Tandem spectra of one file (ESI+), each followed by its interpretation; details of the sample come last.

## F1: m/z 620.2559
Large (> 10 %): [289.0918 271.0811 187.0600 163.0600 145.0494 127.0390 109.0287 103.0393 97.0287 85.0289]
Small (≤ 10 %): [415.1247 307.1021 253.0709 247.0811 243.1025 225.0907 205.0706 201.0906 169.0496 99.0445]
C27H42NO15+; most likely C27H38O15 as [M+NH4]+. No structure assigned. It comes off at 298 s.
Peak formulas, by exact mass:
- 85.0289 C4H5O2+
- 97.0287 C5H5O2+
- 99.0445 C5H7O2+
- 103.0393 C4H7O3+
- 109.0287 C6H5O2+
- 127.0390 C6H7O3+
- 145.0494 C6H9O4+
- 163.0600 C6H11O5+
- 187.0600 C8H11O5+
- 205.0706 C8H13O6+
- 243.1025 C15H15O3+
- 247.0811 C10H15O7+
- 253.0709 C12H13O6+
- 271.0811 C12H15O7+
- 289.0918 C12H17O8+
- 307.1021 C12H19O9+
- 415.1247 C18H23O11+

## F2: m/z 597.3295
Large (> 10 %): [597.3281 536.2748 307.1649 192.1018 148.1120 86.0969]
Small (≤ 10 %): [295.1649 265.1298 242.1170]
C32H45N4O7+; most likely C32H44N4O7 as [M+H]+. No structure assigned. Class: Carboxylic acids and derivatives. It comes off at 314 s.
Peak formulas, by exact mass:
- 86.0969 C5H12N+
- 148.1120 C10H14N+
- 192.1018 C11H14NO2+
- 295.1649 C15H23N2O4+
- 307.1649 C16H23N2O4+
- 536.2748 C30H38N3O6+
- 597.3281 C32H45N4O7+ (precursor)

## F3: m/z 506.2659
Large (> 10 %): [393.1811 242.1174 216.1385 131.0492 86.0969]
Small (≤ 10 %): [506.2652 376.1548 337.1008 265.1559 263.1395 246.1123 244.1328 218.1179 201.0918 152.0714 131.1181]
C29H36N3O5+; most likely C29H35N3O5 as [M+H]+. No structure assigned. Class: Carboxylic acids and derivatives. It comes off at 382 s.
Peak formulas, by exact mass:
- 86.0969 C5H12N+
- 131.0492 C9H7O+
- 131.1181 C6H15N2O+
- 152.0714 C8H10NO2+
- 201.0918 C13H13O2+
- 216.1385 C14H18NO+
- 218.1179 C13H16NO2+
- 242.1174 C15H16NO2+
- 244.1328 C15H18NO2+
- 246.1123 C14H16NO3+
- 263.1395 C14H19N2O3+
- 265.1559 C14H21N2O3+
- 376.1548 C23H22NO4+
- 393.1811 C23H25N2O4+
- 506.2652 C29H36N3O5+ (precursor)

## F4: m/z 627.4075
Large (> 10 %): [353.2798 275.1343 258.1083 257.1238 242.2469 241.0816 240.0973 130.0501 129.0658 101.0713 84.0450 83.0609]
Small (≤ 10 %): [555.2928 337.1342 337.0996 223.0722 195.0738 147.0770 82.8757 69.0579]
C30H55N6O8+; most likely C30H54N6O8 as [M+H]+. No structure assigned. It comes off at 445 s.
Peak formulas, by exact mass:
- 83.0609 C4H7N2+
- 84.0450 C4H6NO+
- 101.0713 C4H9N2O+
- 129.0658 C5H9N2O2+
- 130.0501 C5H8NO3+
- 147.0770 C5H11N2O3+
- 240.0973 C10H14N3O4+
- 241.0816 C10H13N2O5+
- 258.1083 C10H16N3O5+
- 275.1343 C10H19N4O5+
- 353.2798 C20H37N2O3+

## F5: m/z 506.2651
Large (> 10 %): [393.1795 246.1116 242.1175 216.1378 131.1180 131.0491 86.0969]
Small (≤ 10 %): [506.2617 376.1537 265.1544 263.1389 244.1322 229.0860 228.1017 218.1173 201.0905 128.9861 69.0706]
C29H36N3O5+; most likely C29H35N3O5 as [M+H]+. No structure assigned. It comes off at 447 s.
Peak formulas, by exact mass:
- 69.0706 C5H9+
- 86.0969 C5H12N+
- 131.0491 C9H7O+
- 131.1180 C6H15N2O+
- 216.1378 C14H18NO+
- 218.1173 C13H16NO2+
- 229.0860 C14H13O3+
- 242.1175 C15H16NO2+
- 244.1322 C15H18NO2+
- 246.1116 C14H16NO3+
- 263.1389 C14H19N2O3+
- 265.1544 C14H21N2O3+
- 376.1537 C23H22NO4+
- 393.1795 C23H25N2O4+
- 506.2617 C29H36N3O5+ (precursor)

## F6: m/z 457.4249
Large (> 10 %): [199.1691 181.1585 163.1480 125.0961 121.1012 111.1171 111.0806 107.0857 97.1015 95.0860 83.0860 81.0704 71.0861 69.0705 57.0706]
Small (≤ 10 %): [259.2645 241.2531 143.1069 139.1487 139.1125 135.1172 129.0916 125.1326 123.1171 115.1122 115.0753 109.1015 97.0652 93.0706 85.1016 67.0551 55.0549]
C28H57O4+; most likely C28H56O4 as [M+H]+. No structure assigned. It comes off at 460 s.
Peak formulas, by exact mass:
- 55.0549 C4H7+
- 57.0706 C4H9+
- 67.0551 C5H7+
- 69.0705 C5H9+
- 71.0861 C5H11+
- 81.0704 C6H9+
- 83.0860 C6H11+
- 85.1016 C6H13+
- 95.0860 C7H11+
- 97.0652 C6H9O+
- 97.1015 C7H13+
- 107.0857 C8H11+
- 109.1015 C8H13+
- 111.0806 C7H11O+
- 111.1171 C8H15+
- 115.0753 C6H11O2+
- 121.1012 C9H13+
- 123.1171 C9H15+
- 125.0961 C8H13O+
- 125.1326 C9H17+
- 135.1172 C10H15+
- 143.1069 C8H15O2+
- 163.1480 C12H19+
- 181.1585 C12H21O+
- 199.1691 C12H23O2+

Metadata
Sample origin: Encephalartos altensteinii
Mass spectrometer: Orbitrap Fusion
Study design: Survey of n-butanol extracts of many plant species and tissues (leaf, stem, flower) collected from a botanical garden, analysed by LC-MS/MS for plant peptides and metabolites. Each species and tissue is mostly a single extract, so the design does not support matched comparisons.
Setting: botanical garden, adult live plants
Material: stem
Title: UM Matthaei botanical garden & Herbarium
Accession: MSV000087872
